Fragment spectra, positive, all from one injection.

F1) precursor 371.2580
371.2592 : 100 [C24H35O3+ precursor], 325.2522 : 98 [C23H33O+], 147.1171 : 60 [C11H15+], 145.1005 : 33 [C11H13+], 353.2487 : 28, 307.2421 : 19 [C23H31+], 199.1482 : 15 [C15H19+], 326.2571 : 14, 197.1339 : 14, 173.1307 : 10
Annotation: The ion is C24H35O3+. Likely class: Steroids and steroid derivatives. May be an in-source fragment. Retention time: 308 s.

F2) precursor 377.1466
377.1459 : 100 [C17H21N4O6+ precursor], 243.0878 : 46 [C12H11N4O2+ (*n1c2nc(=O)[nH]c(=O)c-2nc2cc(C)c(C)cc21)], 172.0840 : 10, 216.0767 : 6 [C11H10N3O2+], 244.0922 : 6, 200.0813 : 4 [C11H10N3O+], 198.0622 : 4, 359.1295 : 4, 81.0319 : 2, 243.0535 : 1
Annotation: C17H20N4O6, seen as [M+H]+; assigned to Riboflavin, Cc1cc2nc3c(=O)[nH]c(=O)nc-3n(CC(O)C(O)C(O)CO)c2cc1C. Likely class: Pteridines and derivatives. Retention time: 153 s.
Candidates for C17H20N4O6 [M+H]+, with the chance of each: 91% Riboflavin, Cc1cc2nc3c(=O)[nH]c(=O)nc-3n(CC(O)C(O)C(O)CO)c2cc1C; 9% not listed

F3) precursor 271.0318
156.0112 : 100 [C6H6NO2S+ (*S(=O)(=O)c1ccc(N)cc1)], 271.0312 : 48 [C9H11N4O2S2+ precursor], 108.0448 : 16 [C6H6NO+], 92.0490 : 14 [C6H6N+ (*c1ccc(N)cc1)], 157.0143 : 7, 116.0287 : 4
Annotation: [M+H]+, C9H10N4O2S2, Cc1nnc(NS(=O)(=O)c2ccc(N)cc2)s1, sulfamethizole [level 2]. (Benzene and substituted derivatives). Retention time: 154 s.

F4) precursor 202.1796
202.1804 : 100 [C11H24NO2+ precursor], 174.1844 : 38 [C10H24NO+], 184.1690 : 33 [C11H22NO+], 114.9480 : 5, 127.1101 : 3, 167.1404 : 3, 156.1684 : 3
Annotation: Ion C11H24NO2+, likely [M+H]+ of C11H23NO2; structure open. Retention time: 267 s.

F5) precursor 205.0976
188.0705 : 100 [C11H10NO2+], 146.0593 : 22 [C9H8NO+], 205.0980 : 14 [C11H13N2O2+ precursor], 144.0799 : 12 [C10H10N+], 189.0763 : 10, 118.0625 : 6, 159.0911 : 6 [C10H11N2+], 132.0787 : 5, 142.0661 : 4
Annotation: Neutral formula C11H12N2O2 ([M+H]+); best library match Tryptophan, SMILES c12ccccc1[nH]cc2CC(N)C(=O)O. The isomer O=C(O)CNCc1c[nH]c2ccccc12 fits about as well. Class: Organoheterocyclic compounds > Indoles and derivatives. Retention time: 107 s.

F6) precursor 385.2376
367.2269 : 100 [C24H31O3+], 349.2158 : 28 [C24H29O2+], 368.2296 : 20, 321.2212 : 20 [C23H29O+], 121.0638 : 16 [C8H9O+], 147.0807 : 16 [C10H11O+], 173.0959 : 15 [C12H13O+], 331.2052 : 15 [C24H27O+], 383.1675 : 13, 135.0800 : 12 [C9H11O+]
Annotation: The ion is C24H33O4+. Retention time: 278 s.

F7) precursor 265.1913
176.1069 : 100 [C11H14NO+], 265.1907 : 20 [C15H25N2O2+ precursor], 177.1105 : 14, 220.1331 : 7 [C13H18NO2+]
Annotation: The ion is C15H25N2O2+. Likely class: Benzene and substituted derivatives. Retention time: 222 s.

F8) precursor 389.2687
371.2585 : 100 [C24H35O3+], 325.2525 : 39 [C23H33O+], 372.2617 : 23, 353.2474 : 17 [C24H33O2+], 147.1167 : 12 [C11H15+], 326.2557 : 8, 389.2695 : 8 [C24H37O4+ precursor], 145.1008 : 6 [C11H13+], 335.2364 : 5 [C24H31O+], 307.2416 : 5 [C23H31+]
Annotation: The ion is C24H37O4+. Likely class: Steroids and steroid derivatives. Retention time: 310 s.

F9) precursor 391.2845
373.2734 : 100 [C24H37O3+], 355.2627 : 88 [C24H35O2+], 309.2572 : 72 [C23H33+], 374.2775 : 31, 391.2842 : 29 [C24H39O4+ precursor], 356.2659 : 27, 337.2505 : 26, 145.1005 : 17 [C11H13+], 310.2626 : 12, 215.1786 : 11 [C16H23+]
Annotation: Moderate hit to 12-Ketolithocholic acid, CC(CCC(=O)O)C1CCC2C3CCC4CC(O)CCC4(C)C3CC(=O)C12C; C24H38O4 as [M+H]+. The formula is firmer than the structure. (Lipids and lipid-like molecules / Steroids and steroid derivatives). Retention time: 306 s.

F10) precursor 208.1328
208.1331 : 100 [C12H18NO2+ precursor], 152.0707 : 57 [C8H10NO2+], 120.0435 : 6 [C7H6NO+], 165.1150 : 5, 108.0823 : 5, 179.1044 : 4, 143.0616 : 4, 166.0967 : 4, 124.0882 : 3, 168.0767 : 3
Annotation: The ion is C12H18NO2+. Retention time: 319 s.

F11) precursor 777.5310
371.2581 : 100 [C24H35O3+], 389.2686 : 96 [C24H37O4+], 325.2529 : 41 [C23H33O+], 390.2723 : 28, 372.2614 : 26, 353.2475 : 17 [C24H33O2+], 326.2557 : 10, 335.2372 : 6 [C24H31O+], 147.1167 : 6 [C11H15+], 307.2430 : 5
Annotation: The ion is C48H73O8+. Likely class: Steroids and steroid derivatives. Retention time: 310 s.

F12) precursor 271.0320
156.0110 : 100 [C6H6NO2S+ (*S(=O)(=O)c1ccc(N)cc1)], 271.0320 : 56 [C9H11N4O2S2+ precursor], 108.0442 : 14 [C6H6NO+], 92.0490 : 11 [C6H6N+ (*c1ccc(N)cc1)], 157.0138 : 9
Annotation: sulfamethizole, C9H10N4O2S2, [M+H]+, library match (level 2). SMILES s1c(C)nnc1NS(=O)(=O)c1ccc(N)cc1. Belongs to Benzene and substituted derivatives. Retention time: 156 s.

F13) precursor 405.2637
387.2526 : 100 [C24H35O4+], 369.2422 : 44 [C24H33O3+], 351.2285 : 26, 388.2556 : 25, 341.2480 : 21 [C23H33O2+], 323.2366 : 20 [C23H31O+], 405.2625 : 15 [C24H37O5+ precursor], 370.2473 : 13, 145.1015 : 9, 389.2682 : 9
Annotation: Tentative: 3a-7,12-diketo-cholanic-acid (C24H36O5, [M+H]+), C1CC(C(C)CCC(=O)O)C2(C)C(=O)CC3C(C(=O)CC4CC(O)CCC43C)C12, or a close isomer. The spectrum does not separate it from CC(CCC(=O)O)C1CCC2C3C(=O)C(=O)C4CC(O)CCC4(C)C3CCC12C. Compound class: Steroids and steroid derivatives. Retention time: 240 s.

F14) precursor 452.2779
311.2577 : 100 [C19H35O3+], 452.2775 : 72 [C21H43NO7P+ precursor], 434.2595 : 24, 312.2579 : 14, 280.2656 : 13, 391.2225 : 7 [C19H36O6P+], 423.1724 : 6, 171.1369 : 4 [C10H19O2+], 405.1678 : 4, 435.2719 : 4
Annotation: lysophosphatidylethanolamine; LPE 16:1; C21H42NO7P; [M+H]+. Retention time: 327 s.

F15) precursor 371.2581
371.2584 : 100 [C24H35O3+ precursor], 325.2526 : 87 [C23H33O+], 147.1164 : 32 [C11H15+], 353.2481 : 31 [C24H33O2+], 145.1016 : 20 [C11H13+], 326.2553 : 19, 335.2370 : 12 [C24H31O+], 199.1481 : 12 [C15H19+], 307.2418 : 11 [C23H31+], 354.2498 : 9
Annotation: The ion is C24H35O3+. Likely class: Steroids and steroid derivatives. May be an in-source fragment. Retention time: 309 s.

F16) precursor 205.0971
188.0704 : 100 [C11H10NO2+], 146.0607 : 28 [C9H8NO+], 205.0974 : 16 [C11H13N2O2+ precursor], 189.0730 : 10, 144.0790 : 7, 118.0648 : 6 [C8H8N+], 132.0801 : 4 [C9H10N+], 159.0920 : 3 [C10H11N2+]
Annotation: Putatively Tryptophan (C11H12N2O2, [M+H]+): NC(Cc1c[nH]c2ccccc12)C(=O)O Alternative with the same formula: O=C(O)CNCc1c[nH]c2ccccc12. (Indoles and derivatives). Retention time: 108 s.

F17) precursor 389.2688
371.2578 : 100 [C24H35O3+], 325.2527 : 42 [C23H33O+], 372.2611 : 24, 353.2475 : 18 [C24H33O2+], 147.1168 : 14 [C11H15+], 389.2684 : 9 [C24H37O4+ precursor], 326.2560 : 8, 335.2365 : 6 [C24H31O+], 145.1008 : 6 [C11H13+], 213.1634 : 5 [C16H21+]
Annotation: The ion is C24H37O4+. Likely class: Steroids and steroid derivatives. Retention time: 309 s.

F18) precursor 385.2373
367.2260 : 100 [C24H31O3+], 349.2159 : 27 [C24H29O2+], 121.0640 : 21 [C8H9O+], 368.2295 : 20, 147.0791 : 19, 321.2216 : 19 [C23H29O+], 173.0956 : 16 [C12H13O+], 135.0797 : 15 [C9H11O+], 331.2039 : 13 [C24H27O+], 383.1665 : 11
Annotation: The ion is C24H33O4+. Retention time: 278 s.

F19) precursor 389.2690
371.2579 : 100 [C24H35O3+], 325.2521 : 43 [C23H33O+], 372.2618 : 29, 353.2469 : 19 [C24H33O2+], 147.1164 : 14 [C11H15+], 389.2697 : 10 [C24H37O4+ precursor], 326.2544 : 9, 145.1006 : 7 [C11H13+], 373.2697 : 6, 335.2384 : 6
Annotation: The ion is C24H37O4+. Likely class: Steroids and steroid derivatives. Retention time: 308 s.

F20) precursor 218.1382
172.1335 : 100 [C9H18NO2+], 218.1375 : 79 [C10H20NO4+ precursor], 154.1219 : 52 [C9H16NO+], 200.1274 : 47 [C10H18NO3+], 136.0731 : 17, 116.0697 : 12 [C5H10NO2+], 137.0954 : 12 [C9H13O+], 119.0863 : 11 [C9H11+], 155.1237 : 11, 96.0848 : 10
Annotation: The ion is C10H20NO4+. Likely class: Carboxylic acids and derivatives. Retention time: 125 s.

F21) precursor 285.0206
156.0106 : 100 [C6H6NO2S+], 285.0205 : 39 [C10H10ClN4O2S+ precursor], 108.0443 : 24 [C6H6NO+], 92.0476 : 15, 130.0169 : 7 [C4H5ClN3+], 157.0135 : 7
Annotation: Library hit: Sulfachloropyridazine; C10H9ClN4O2S; [M+H]+; Nc1ccc(S(=O)(=O)Nc2ccc(Cl)nn2)cc1. The isomer Sulfaclozine (Nc1ccc(S(=O)(=O)Nc2cncc(Cl)n2)cc1) fits about as well. (Benzenoids > Benzene and substituted derivatives). Retention time: 171 s.

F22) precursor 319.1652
194.0811 : 100 [C10H12NO3+], 166.0868 : 98 [C9H12NO2+], 148.0758 : 82 [C9H10NO+], 301.1533 : 47 [C17H21N2O3+], 319.1630 : 17 [C17H23N2O4+ precursor], 259.1390 : 14, 134.0584 : 10, 176.0688 : 10, 291.1648 : 10, 302.1609 : 10
Annotation: Ion C17H23N2O4+, likely [M+H]+ of C17H22N2O4; structure open. Retention time: 205 s.

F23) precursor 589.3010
466.2322 : 100 [C26H32N3O5+], 589.3007 : 52 [C33H41N4O6+ precursor], 464.2181 : 47 [C26H30N3O5+], 299.1384 : 44 [C17H19N2O3+], 465.2276 : 28 [C28H33O6+], 348.2101 : 24, 346.1891 : 23 [C19H26N2O4+•], 333.1844 : 18 [C23H25O2+], 406.2117 : 18 [C24H28N3O3+], 467.2342 : 16
Annotation: Ion C33H41N4O6+, likely [M+H]+ of C33H40N4O6; structure open. Likely class: Tetrapyrroles and derivatives. Retention time: 257 s.
Candidates for C33H40N4O6 [M+H]+, with the chance of each: 12% CC=C1C(=CC2=NC(=Cc3[nH]c(CC4NC(=O)C(CC)=C4C)c(C)c3CCC(=O)O)C(CCC(=O)O)=C2C)NC(=O)C1C (in silico); 88% not listed

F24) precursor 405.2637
387.2526 : 100 [C24H35O4+], 369.2426 : 59 [C24H33O3+], 388.2561 : 27, 341.2452 : 18, 370.2488 : 15, 405.2657 : 13 [C24H37O5+ precursor], 323.2371 : 12 [C23H31O+], 351.2290 : 8, 342.2548 : 5, 147.1164 : 4
Annotation: Level 3: C24H36O5 | [M+H]+ | 3a-7,12-diketo-cholanic-acid or isomer | CC(CCC(=O)O)C1CCC2C3C(=O)CC4CC(O)CCC4(C)C3CC(=O)C12C The spectrum does not separate it from CC(CCC(=O)O)C1CCC2C3C(=O)C(=O)C4CC(O)CCC4(C)C3CCC12C. Compound class: Steroids and steroid derivatives. Retention time: 245 s.

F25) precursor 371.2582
371.2582 : 100 [C24H35O3+ precursor], 325.2527 : 84 [C23H33O+], 147.1166 : 42 [C11H15+], 353.2480 : 33 [C24H33O2+], 145.1008 : 23 [C11H13+], 326.2563 : 19, 199.1476 : 18 [C15H19+], 307.2411 : 14 [C23H31+], 335.2342 : 11, 197.1309 : 11
Annotation: The ion is C24H35O3+. Likely class: Steroids and steroid derivatives. May be an in-source fragment. Retention time: 310 s.

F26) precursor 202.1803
174.1842 : 100 [C10H24NO+], 202.1789 : 92 [C11H24NO2+ precursor], 184.1701 : 42 [C11H22NO+], 156.9983 : 8, 117.0656 : 8, 156.1740 : 6 [C10H22N+]
Annotation: Ion C11H24NO2+, likely [M+H]+ of C11H23NO2; structure open. Retention time: 266 s.
Candidates for C11H23NO2 [M+H]+, with the chance of each: 18% CCCCCCCCN(C=O)CCO (in silico); 82% not listed

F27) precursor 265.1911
176.1069 : 100 [C11H14NO+ (*C(=O)c1ccc(NCCCC)cc1)], 265.1913 : 24 [C15H25N2O2+ precursor], 177.1100 : 16, 220.1326 : 9 [C13H18NO2+]
Annotation: Tetracaine, C15H24N2O2, [M+H]+, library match (level 2). SMILES CCCCNc1ccc(C(=O)OCCN(C)C)cc1. Class: Benzene and substituted derivatives. Retention time: 223 s.

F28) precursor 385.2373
367.2262 : 100 [C24H31O3+], 349.2166 : 36 [C24H29O2+], 135.0797 : 29 [C9H11O+], 121.0640 : 27 [C8H9O+], 368.2289 : 24, 173.0956 : 23 [C12H13O+], 147.0801 : 22 [C10H11O+], 331.2068 : 21, 321.2223 : 20, 383.1729 : 17
Annotation: Ion C24H33O4+, likely [M+H]+ of C24H32O4; structure open. Retention time: 277 s.
Candidates for C24H32O4 [M+H]+, with the chance of each: 29% CC(CCC(=O)O)C1CCC2C3CCC4=CC(=O)C=CC4(C)C3CC(=O)C12C; 7% CC12C=CC(=O)C=C1CCC1C2CCC2(C)C1C1CCC1C2(O)CCC(=O)O; 64% not listed

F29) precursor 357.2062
339.1947 : 100 [C22H27O3+], 311.2005 : 40 [C21H27O2+], 121.0638 : 28 [C8H9O+], 340.1988 : 21, 293.1885 : 20 [C21H25O+], 265.1587 : 20 [C19H21O+], 147.0806 : 19 [C10H11O+], 135.0799 : 16 [C9H11O+], 173.0966 : 11 [C12H13O+], 203.1413 : 11
Annotation: The ion is C22H29O4+. Likely class: Steroids and steroid derivatives. Retention time: 249 s.

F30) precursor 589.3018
589.2991 : 100 [C33H41N4O6+ precursor], 466.2345 : 82, 464.2171 : 47 [C26H30N3O5+], 299.1372 : 43 [C17H19N2O3+], 406.2145 : 38, 465.2205 : 38, 467.2355 : 35, 346.1915 : 28 [C22H24N3O+], 392.1960 : 22 [C23H26N3O3+], 347.1888 : 20 [C23H25NO2+•]
Annotation: Ion C33H41N4O6+, likely [M+H]+ of C33H40N4O6; structure open. Likely class: Tetrapyrroles and derivatives. Retention time: 253 s.
Candidates for C33H40N4O6 [M+H]+, with the chance of each: 14% CCC1=C(C)C(=CC2=NC(=Cc3[nH]c(CC4NC(=O)C(C)=C4CC)c(C)c3CCC(=O)O)C(CCC(=O)O)=C2C)NC1=O (in silico); 86% not listed

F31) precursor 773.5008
387.2530 : 100 [C24H35O4+], 369.2431 : 41 [C24H33O3+], 388.2550 : 20, 370.2483 : 17, 323.2368 : 14 [C23H31O+], 389.2645 : 11, 351.2316 : 9 [C24H31O2+], 293.1938 : 4, 311.2015 : 4, 159.1136 : 3
Annotation: The ion is C48H69O8+. Likely class: Steroids and steroid derivatives. Retention time: 288 s.

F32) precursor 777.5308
371.2578 : 100 [C24H35O3+], 389.2683 : 81 [C24H37O4+], 325.2527 : 44 [C23H33O+], 372.2613 : 27, 390.2722 : 23, 353.2477 : 18 [C24H33O2+], 326.2560 : 12, 147.1165 : 9 [C11H15+], 335.2370 : 6 [C24H31O+], 307.2418 : 6 [C23H31+]
Annotation: The ion is C48H73O8+. Likely class: Steroids and steroid derivatives. Retention time: 309 s.

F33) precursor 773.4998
387.2525 : 100 [C24H35O4+], 369.2422 : 29 [C24H33O3+], 388.2567 : 28, 323.2370 : 10 [C23H31O+], 351.2310 : 8 [C24H31O2+], 370.2443 : 7, 389.2618 : 4
Annotation: The ion is C48H69O8+. Likely class: Steroids and steroid derivatives. Retention time: 287 s.

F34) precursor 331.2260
313.2144 : 100 [C21H29O2+], 311.2044 : 64, 331.2247 : 54 [C21H31O3+ precursor], 257.1532 : 39 [C17H21O2+], 191.1073 : 33 [C12H15O2+], 329.2167 : 29, 227.1074 : 27, 135.1158 : 22 [C10H15+], 81.0689 : 20 [C6H9+], 314.2123 : 14
Annotation: The ion is C21H31O3+. Retention time: 320 s.
Candidates for C21H30O3 [M+H]+, with the chance of each: 14% 3'-Hydroxy-THC, CCC(O)CCc1cc(O)c2c(c1)OC(C)(C)C1CCC(C)=CC21; 8% CCCC(O)Cc1cc(O)c2c(c1)OC(C)(C)C1CCC(C)=CC21; 4% CC1=CC2c3c(O)cc(CCCC(C)O)cc3OC(C)(C)C2CC1; 74% not listed

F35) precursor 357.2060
339.1951 : 100 [C22H27O3+], 311.2001 : 34 [C21H27O2+], 121.0642 : 29 [C8H9O+], 293.1886 : 23 [C21H25O+], 340.1982 : 20, 147.0802 : 19 [C10H11O+], 265.1579 : 17 [C19H21O+], 135.0806 : 16 [C9H11O+], 357.2048 : 10 [C22H29O4+ precursor], 253.1575 : 10 [C18H21O+]
Annotation: The ion is C22H29O4+. Likely class: Steroids and steroid derivatives. Retention time: 250 s.

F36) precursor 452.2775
311.2579 : 100 [C19H35O3+], 312.2606 : 37, 405.1535 : 19, 423.1741 : 15, 415.3293 : 13, 445.1504 : 13, 422.1248 : 12, 405.1062 : 10, 175.1561 : 9, 229.0453 : 9
Annotation: [M+H]+ of LPE 16:1, C21H42NO7P (rule-based lipid annotation). Retention time: 323 s.

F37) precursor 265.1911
176.1068 : 100 [C11H14NO+], 265.1905 : 28 [C15H25N2O2+ precursor], 177.1102 : 12, 220.1321 : 8 [C13H18NO2+]
Annotation: The ion is C15H25N2O2+. Likely class: Benzene and substituted derivatives. Retention time: 221 s.

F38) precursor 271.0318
156.0110 : 100 [C6H6NO2S+ (*S(=O)(=O)c1ccc(N)cc1)], 271.0311 : 57 [C9H11N4O2S2+ precursor], 108.0436 : 14 [C6H6NO+], 92.0490 : 13 [C6H6N+ (*c1ccc(N)cc1)], 157.0144 : 8, 116.0278 : 4 [C3H6N3S+]
Annotation: [M+H]+, C9H10N4O2S2, Cc1nnc(NS(=O)(=O)c2ccc(N)cc2)s1, sulfamethizole [level 2]. (Benzenoids > Benzene and substituted derivatives). Retention time: 155 s.

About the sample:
Species: Homo sapiens
Instrument: maXis impact HD
Study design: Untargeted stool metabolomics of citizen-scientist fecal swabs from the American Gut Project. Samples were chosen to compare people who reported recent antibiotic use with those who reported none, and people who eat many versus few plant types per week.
Material: stool (fecal swab)
Method: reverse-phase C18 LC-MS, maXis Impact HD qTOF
Extract: 90% ethanol-water
Project: American Gut Phase 1 - Metabolomics
Repository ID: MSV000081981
